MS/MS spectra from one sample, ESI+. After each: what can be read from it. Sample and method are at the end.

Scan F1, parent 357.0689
223.0473|13(C10H9NO5+•) 251.0422|21 277.0581|16(C16H9N2O3+ loss of CH4O4) 279.0388|49 293.0515|13(C13H11NO7+•) 295.0664|17 321.0480|100(C17H9N2O5+ loss of 2 H2O) 322.0506|20 339.0572|71(C17H11N2O6+ loss of H2O) 340.0670|13(C17H12N2O6+•)
Ion C17H13N2O7+, likely [M+H]+ of C17H12N2O7; structure open. RT 3.8 min.

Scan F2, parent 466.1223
404.1183|7 428.0893|6 430.1002|100(C22H11F3N7+ loss of 2 H2O) 431.1015|28 432.1165|29 433.1197|6 448.1106|73(C22H13F3N7O+ loss of H2O) 449.1158|16 450.1283|32 466.1205|16(C22H15F3N7O2+ (precursor))
Best formula C22H14F3N7O2 as [M+H]+; not identified further. RT 3.9 min.

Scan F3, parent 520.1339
180.1012|21 185.1324|14 226.1194|15 466.1030|37(C25H11F3N7+ loss of 3 H2O) 484.1111|96(C25H13F3N7O+ loss of 2 H2O) 485.1156|33 502.1249|100(C25H15F3N7O2+ loss of H2O) 503.1274|42 504.1333|16 520.1371|32(C25H17F3N7O3+ (precursor))
C25H17F3N7O3+ fits the precursor and fragments; [M+H]+ of C25H16F3N7O3. Structure not assigned. RT 4.2 min.

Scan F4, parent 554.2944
120.0793|100(C8H10N+) 165.1015|42(C9H13N2O+) 166.0836|8 180.1019|16(C10H14NO2+) 186.0916|8(C12H12NO+) 214.1515|9 242.0806|12(C14H12NO3+) 259.1069|20(C14H15N2O3+) 276.1322|40(C14H18N3O3+) 277.1359|9
Ion C29H40N5O6+, likely [M+H]+ of C29H39N5O6; structure open. Class: Polypeptides. RT 4.3 min.
Possible structures for C29H39N5O6 [M+H]+ (probability): CC(C)CC(NC(=O)C(CCC(N)=O)NC(=O)C(N)Cc1ccccc1)C(=O)NC(Cc1ccccc1)C(=O)O (in silico) 11%; CCC(C)C(NC(=O)C(CCC(N)=O)NC(=O)C(N)Cc1ccccc1)C(=O)NC(Cc1ccccc1)C(=O)O (in silico) 6%; other 83%

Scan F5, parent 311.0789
92.0502|67(C6H6N+) 108.0443|82(C6H6NO+) 141.0525|34(C5H7N3O2+•) 154.0591|26 156.0119|38(C6H6NO2S+) 156.0763|100(C6H10N3O2+) 157.0791|17 173.0584|25 218.0230|9(C6H8N3O4S+ loss of C6H7N) 245.1026|18(C12H13N4O2+ loss of H2O2S)
[M+H]+ of C12H14N4O4S. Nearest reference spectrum Sulfadimethoxine, c1cc(N)ccc1S(=O)(=O)Nc1cc(OC)nc(OC)n1; the fit is partial, so an isomer is as likely. Ambiguous: Sulfadoxine (COc1ncnc(NS(=O)(=O)c2ccc(N)cc2)c1OC) fits too. Belongs to Benzene and substituted derivatives. RT 4.3 min.

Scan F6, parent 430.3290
100.0789|9 119.0883|8 128.0711|43(C6H10NO2+) 129.0698|7(C10H9+) 132.0826|8 147.1148|8 161.1317|6(C12H17+) 180.1024|18(C10H14NO2+) 273.2209|6(C19H29O+) 430.3297|100
Ion formula C27H44NO3+; adduct and structure open. RT 4.4 min.

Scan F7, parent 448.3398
100.0755|5(C5H10NO+) 128.0703|12(C6H10NO2+) 161.1317|6(C12H17+) 255.2084|5(C19H27+) 273.2196|6(C19H29O+) 430.3268|100(C27H44NO3+ loss of H2O) 431.3299|31 432.3322|4
Ion formula C27H46NO4+; adduct and structure open. Class: Steroids and steroid derivatives. RT 4.4 min.

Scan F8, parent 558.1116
180.1037|6 504.0718|15 505.0879|8 522.0906|100(C27H11F3N7O2+ loss of 2 H2O) 523.0981|22 538.0884|8 540.1015|94(C27H13F3N7O3+ loss of H2O) 541.1044|41 542.1067|9 558.1113|25(C27H15F3N7O4+ (precursor))
Precursor ion composition C27H15F3N7O4+; no structure assigned. RT 4.4 min.

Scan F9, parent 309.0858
180.0806|18(C13H10N+) 190.0664|9 205.0745|23(C14H9N2+) 206.0826|67(C14H10N2+•) 207.0895|27(C14H11N2+) 217.0735|10(C15H9N2+ loss of C2H4O4) 232.0634|16(C15H8N2O+•) 235.0852|12(C15H11N2O+ loss of C2H2O3) 263.0809|100(C16H11N2O2+ loss of CH2O2) 264.0894|14(C16H12N2O2+•)
Ion C17H13N2O4+, likely [M+H]+ of C17H12N2O4; structure open. RT 4.4 min.
Possible structures for C17H12N2O4 [M+H]+ (probability): Flazin, O=C(O)c1cc2c([nH]c3ccccc32)c(-c2ccc(CO)o2)n1 52%; O=C1c2ncccc2-c2[nH]c(=O)c3cc(CO)c(CO)cc3c21 3%; other 45%

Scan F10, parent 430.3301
100.0764|4(C5H10NO+) 128.0703|25(C6H10NO2+) 140.1057|3(C8H14NO+) 147.1157|3(C11H15+) 156.1011|4(C8H14NO2+) 161.1322|8(C12H17+) 255.2120|4 273.2201|6(C19H29O+) 412.3185|2(C27H42NO2+ loss of H2O) 430.3291|100(C27H44NO3+ (precursor))
Ion formula C27H44NO3+; adduct and structure open. Class: Steroids and steroid derivatives. RT 4.5 min.

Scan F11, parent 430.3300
100.0751|8(C5H10NO+) 110.0610|2 128.0695|46(C6H10NO2+) 140.1049|5 156.1015|3(C8H14NO2+) 161.1309|16(C12H17+) 215.1793|3(C16H23+) 255.2102|10(C19H27+) 273.2180|7(C19H29O+) 430.3288|100(C27H44NO3+ (precursor))
Ion formula C27H44NO3+; adduct and structure open. Class: Steroids and steroid derivatives. RT 4.5 min.

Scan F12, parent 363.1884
108.0833|9 144.0790|7(C10H10N+) 150.0915|22(C9H12NO+) 178.0831|100 179.0875|18 192.1016|9(C11H14NO2+) 196.0955|12(C10H14NO3+) 220.0948|61(C12H14NO3+) 221.1019|12 238.1091|9
Ion formula C19H27N2O5+; adduct and structure open. RT 4.5 min.

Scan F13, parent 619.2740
180.1010|11(C10H14NO2+) 229.1487|3 303.1734|3 311.0970|15(C12H15N4O6+) 329.1121|100(C17H17N2O5+) 330.1219|9(C20H16N3O2+) 476.1694|5(C27H26NO7+) 494.1878|28(C26H28N3O7+) 495.1945|10 619.2709|16(C33H39N4O8+ (precursor))
Ion C33H39N4O8+, likely [M+H]+ of C33H38N4O8; structure open. Class: Tetrapyrroles and derivatives. RT 4.6 min.

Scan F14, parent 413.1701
209.0719|4 212.1304|4 265.0572|8 333.1606|9(C21H21N2O2+ loss of CH4O4) 349.1582|4 351.1732|7 377.1490|100(C22H21N2O4+ loss of 2 H2O) 378.1530|21 395.1600|95(C22H23N2O5+ loss of H2O) 396.1609|19
Ion C22H25N2O6+, likely [M+H]+ of C22H24N2O6; structure open. RT 4.6 min.

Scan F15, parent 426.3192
119.0843|30(C9H11+) 133.1024|29 145.1012|45(C11H13+) 175.1491|32 185.1307|35(C14H17+) 199.1502|31 213.1652|28 355.2625|100(C24H35O2+ loss of H9NO3) 356.2686|62(C24H36O2+•) 373.2782|27
Ion formula C24H44NO5+; adduct and structure open. Class: Steroids and steroid derivatives. RT 4.6 min.

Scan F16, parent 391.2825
119.0846|33(C9H11+) 121.1002|33(C9H13+) 133.0977|35 135.1170|27(C10H15+) 145.1015|46(C11H13+) 147.1164|52(C11H15+) 159.1153|40(C12H15+) 199.1473|40(C15H19+) 213.1621|40(C16H21+) 355.2614|100(C24H35O2+ loss of 2 H2O)
Ion formula C24H39O4+; adduct and structure open. Class: Steroids and steroid derivatives. RT 4.7 min.

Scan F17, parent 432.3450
112.0753|14(C6H10NO+) 124.1118|9(C8H14N+) 139.1141|8 140.1048|9 145.1011|10(C11H13+) 161.1313|18(C12H17+) 180.0985|10 255.2111|11(C19H27+) 414.3326|100(C27H44NO2+ loss of H2O) 415.3371|33
Ion formula C27H46NO3+; adduct and structure open. RT 4.8 min.

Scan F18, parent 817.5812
273.1829|4 337.2477|10 355.2594|100(C24H35O2+) 356.2653|19 357.2665|5 373.2705|77(C24H37O3+) 374.2743|21 391.2794|16 392.2814|6
Ion formula C48H81O10+; adduct and structure open. Class: Steroids and steroid derivatives. RT 4.9 min.
Possible structures for C24H40O5 [2M+H]+ (probability): cholic acid, CC(CCC(=O)O)C1CCC2C3C(O)CC4CC(O)CCC4(C)C3CC(O)C12C 30%; other 70%

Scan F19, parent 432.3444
112.0767|21 119.0860|23(C9H11+) 140.1049|24 162.1266|50(C11H16N+) 187.1101|19(C13H15O+) 231.1031|17 396.3238|18(C27H42NO+ loss of 2 H2O) 414.3380|100(C27H44NO2+ loss of H2O) 415.3397|28 432.3443|76(C27H46NO3+ (precursor))
Ion C27H46NO3+, likely [M+H]+ of C27H45NO3; structure open. Class: Steroids and steroid derivatives. RT 4.9 min.
Possible structures for C27H45NO3 [M+H]+ (probability): CC1CNC2C(C)C3C(CC4C5CCC6CC(O)CCC6(C)C5CCC43C)OC2(O)C1 9%; Peimine, CC1CCC2N(C1)CC1C3CC4C(CC(O)C5CC(O)CCC54C)C3CCC1C2(C)O 4%; other 87%

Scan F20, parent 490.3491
121.0638|15(C8H9O+) 161.1297|47 255.2094|42(C19H27+) 273.2180|97(C19H29O+) 383.2906|37(C26H39O2+) 412.3167|30 430.3285|100(C27H44NO3+ loss of C2H4O2) 431.3304|27 472.3368|15(C29H46NO4+ loss of H2O) 490.3486|21(C29H48NO5+ (precursor))
Ion C29H48NO5+, likely [M+H]+ of C29H47NO5; structure open. Class: Steroids and steroid derivatives. RT 4.9 min.
Possible structures for C29H47NO5 [M+H]+ (probability): CC(=O)OC1CC(CO)CNC12OC1CC3C4CCC5CC(O)CCC5(C)C4CCC3(C)C1C2C (in silico) 15%; CC(=O)OC1CCC2(C)C(CCC3C2CCC2(C)C3CC3OC4(NCC(CO)CC4O)C(C)C32)C1 (in silico) 3%; other 82%

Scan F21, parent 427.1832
265.0602|6(C15H9N2O3+) 347.1739|10(C22H23N2O2+ loss of CH4O4) 363.1646|5 365.1808|5 391.1627|100(C23H23N2O4+ loss of 2 H2O) 392.1647|19 393.1707|3 409.1733|92(C23H25N2O5+ loss of H2O) 410.1773|24 427.1825|5(C23H27N2O6+ (precursor))
Ion C23H27N2O6+, likely [M+H]+ of C23H26N2O6; structure open. Class: Diazanaphthalenes. RT 4.9 min.

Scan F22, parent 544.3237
159.1162|32(C12H15+) 213.1610|32 236.0901|83(C12H14NO4+) 319.2395|47(C24H31+) 325.2489|39(C23H33O+) 337.2502|100(C24H33O+) 338.2531|38 478.2911|46(C30H40NO4+ loss of CH6O3) 490.2937|86(C31H40NO4+ loss of 3 H2O) 491.2994|42
Ion C31H46NO7+, likely [M+H]+ of C31H45NO7; structure open. Class: Steroids and steroid derivatives. RT 5.0 min.
Possible structures for C31H45NO7 [M+H]+ (probability): CC(CCC(=O)Nc1ccc(O)c(C(=O)O)c1)C1CCC2C3C(O)CC4CC(O)CCC4(C)C3CC(O)C12C (in silico) 19%; other 81%

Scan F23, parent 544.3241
147.1144|30 159.1149|54 199.1475|37(C15H19+) 209.1315|48(C16H17+) 213.1626|28(C16H21+) 227.1422|41(C16H19O+) 236.0912|58(C12H14NO4+) 319.2391|46(C24H31+) 337.2512|95(C24H33O+) 490.2915|100(C31H40NO4+ loss of 3 H2O)
Ion formula C31H46NO7+; adduct and structure open. Class: Steroids and steroid derivatives. RT 5.1 min.

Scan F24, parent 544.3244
159.1160|41(C12H15+) 199.1465|35(C15H19+) 209.1306|32(C16H17+) 213.1625|31(C16H21+) 227.1410|43(C16H19O+) 236.0900|60(C12H14NO4+) 319.2389|54(C24H31+) 337.2497|100(C24H33O+) 490.2925|97(C31H40NO4+ loss of 3 H2O) 491.2943|30
Ion formula C31H46NO7+; adduct and structure open. Class: Steroids and steroid derivatives. RT 5.2 min.

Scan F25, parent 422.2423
108.0835|4 130.0651|100(C9H8N+) 131.0694|10 150.0912|4 168.1013|31(C9H14NO2+) 169.1049|5 180.1005|22(C10H14NO2+) 181.1037|3
Ion C25H32N3O3+, likely [M+H]+ of C25H31N3O3; structure open. RT 5.4 min.

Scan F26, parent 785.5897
121.1009|14(C9H13+) 161.1338|11 339.2722|30 340.2531|12 355.2675|10 357.2748|100(C24H37O2+) 358.2762|30 375.2943|19 376.2924|15 391.2828|14(C24H39O4+)
Ion formula C48H81O8+; adduct and structure open. RT 5.9 min.

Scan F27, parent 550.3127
87.0443|8(C4H7O2+) 123.0414|6(C5H8NaO2+) 157.1243|6 197.0823|8(C13H11NO+•) 230.1180|7(C14H16NO2+) 450.0616|7 514.2934|7 532.3023|58(C31H43NNaO5+ loss of H2O) 533.3099|24(C31H44NNaO5+•) 550.3143|100(C31H45NNaO6+ (precursor))
Ion C31H45NNaO6+, likely [M+Na]+ of C31H45NO6; structure open. Class: Steroids and steroid derivatives. Another ion of the same compound would help confirm this. RT 6.1 min.

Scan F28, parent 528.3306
147.1165|41(C11H15+) 161.1329|42(C12H17+) 201.1638|39(C15H21+) 211.1458|43(C16H19+) 215.1774|61(C16H23+) 218.0808|45(C12H12NO3+) 236.0900|100(C12H14NO4+) 321.2540|44(C24H33+) 339.2658|85(C24H35O+) 492.3065|80(C31H42NO4+ loss of 2 H2O)
Ion C31H46NO6+, likely [M+H]+ of C31H45NO6; structure open. Class: Steroids and steroid derivatives. RT 6.1 min.
Possible structures for C31H45NO6 [M+H]+ (probability): CC(CCC(=O)Nc1ccc(O)c(C(=O)O)c1)C1CCC2C3CCC4CC(O)CCC4(C)C3CC(O)C12C (in silico) 18%; CC(CCC(=O)Nc1ccc(O)c(C(=O)O)c1)C1CCC2C3C(O)CC4CC(O)CCC4(C)C3CCC12C 6%; other 76%

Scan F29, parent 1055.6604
339.2666|5(C24H35O+) 492.3066|100(C31H42NO4+) 493.3095|29 494.3112|9 510.3159|71 511.3209|32 512.3137|5(C34H42NO3+) 528.3259|40 529.3336|14 550.3069|10
Ion formula C62H91N2O12+; adduct and structure open. RT 6.1 min.
Possible structures for C31H45NO6 [2M+H]+ (probability): CC(CCC(=O)Nc1ccc(O)c(C(=O)O)c1)C1CCC2C3CCC4CC(O)CCC4(C)C3CC(O)C12C (in silico) 18%; CC(CCC(=O)Nc1ccc(O)c(C(=O)O)c1)C1CCC2C3C(O)CC4CC(O)CCC4(C)C3CCC12C 6%; other 76%

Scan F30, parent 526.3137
145.1013|38(C11H13+) 147.1163|20(C11H15+) 149.1313|21(C11H17+) 199.1463|14(C15H19+) 215.1786|15(C16H23+) 236.0902|14(C12H14NO4+) 309.2550|100(C23H33+) 310.2610|26 337.2481|23 355.2618|27(C24H35O2+)
C28H48NO6S+ fits the precursor and fragments; [M+H]+ of C28H47NO6S. Structure not assigned. RT 6.2 min.

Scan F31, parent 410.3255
135.1149|28 149.1315|39(C11H17+) 163.1478|18(C12H19+) 175.1471|25(C13H19+) 201.1638|23(C15H21+) 215.1770|34(C16H23+) 247.1675|20 261.1866|19 357.2763|100(C24H37O2+ loss of 2 H2O + NH3) 358.2785|28
Formula C24H40O4, ion [M+NH4]+. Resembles Deoxycholic acid (CC(CCC(=O)O)C1CCC2C3CCC4CC(O)CCC4(C)C3CC(O)C12C) but not peak for peak; possibly an isomer. Ambiguous: ChenoDeoxyCholic acid (CC(CCC(=O)O)C1CCC2C3C(O)CC4CC(O)CCC4(C)C3CCC12C) fits too. Class: Steroids and steroid derivatives. RT 6.3 min.

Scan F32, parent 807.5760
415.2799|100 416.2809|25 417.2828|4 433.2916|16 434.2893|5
Ion formula C48H80NaO8+; adduct and structure open. Class: Steroids and steroid derivatives. RT 6.3 min.

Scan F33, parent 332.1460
105.0334|48(C7H5O+ benzoyl) 149.0587|100(C9H9O2+) 150.0626|13
Best structure, with high confidence: Diethylene glycol dibenzoate, O=C(OCCOCCOC(=O)c1ccccc1)c1ccccc1 (C18H18O5, [M+NH4]+). Class: Benzene and substituted derivatives. RT 6.3 min.
Possible structures for C18H18O5 [M+NH4]+ (probability): Diethylene glycol dibenzoate, O=C(OCCOCCOC(=O)c1ccccc1)c1ccccc1 97%; other 3%

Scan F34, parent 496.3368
184.0724|100(C5H15NO4P+) 185.0750|5 313.2713|8(C19H37O3+) 452.2736|4(C21H43NO7P+ loss of C3H8) 461.2431|24 462.2511|7 463.2433|5 479.2551|47 480.2608|12 481.2614|6
Ion formula C24H51NO7P+; adduct and structure open. Class: Glycerophospholipids. RT 6.6 min.

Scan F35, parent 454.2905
95.0869|6 98.9840|8(H4O4P+) 155.0096|13(C3H8O5P+) 173.0233|3 216.0599|3 239.2307|5 282.2768|34(C18H36NO+) 283.2778|5 313.2702|100(C19H37O3+) 314.2751|19
Lipid: LPE 16:0 (C21H44NO7P, [M+H]+). Branching and the place of the chain on the backbone are not determined. RT 6.7 min.

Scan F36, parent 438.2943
81.0685|7(C6H9+) 84.0838|11 89.0588|5 95.0864|7(C7H11+) 97.1045|7 137.0544|6 155.0121|12 266.2830|100(C18H36N+) 267.2870|24 284.2916|21(C18H38NO+)
Tentative: LPE O-16:1 (C21H44NO6P, [M+H]+). (ether lysophosphatidylethanolamine). RT 6.8 min.

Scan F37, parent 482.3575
86.0972|9(C5H12N+) 98.9856|4 104.1070|83(C5H14NO+) 105.1128|7 124.9996|15(C2H6O4P+) 184.0716|100(C5H15NO4P+) 185.0775|7 205.1196|3 339.2773|4 482.3599|14(C24H53NO6P+ (precursor))
[M+H]+ of C24H52NO6P. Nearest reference: LPC O-16:0; the fit is partial. Branching and the place of the chain on the backbone are not determined. Class: ether lysophosphatidylcholine. RT 6.8 min.

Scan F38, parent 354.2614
109.1007|18(C8H13+) 136.1117|31(C9H14N+) 137.0952|29(C9H13O+) 154.1215|11(C9H16NO+) 165.0901|21(C10H13O2+) 182.1170|100(C10H16NO2+) 183.0993|15 183.1228|10 200.1276|49(C10H18NO3+) 201.1313|12
Ion formula C20H36NO4+; adduct and structure open. RT 6.9 min.

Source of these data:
MS platform: maXis
Study design: Fecal sample LC-MS/MS data from patients with varying inflammatory bowel disease severity.
Run type: blank
Study: IBD Severity
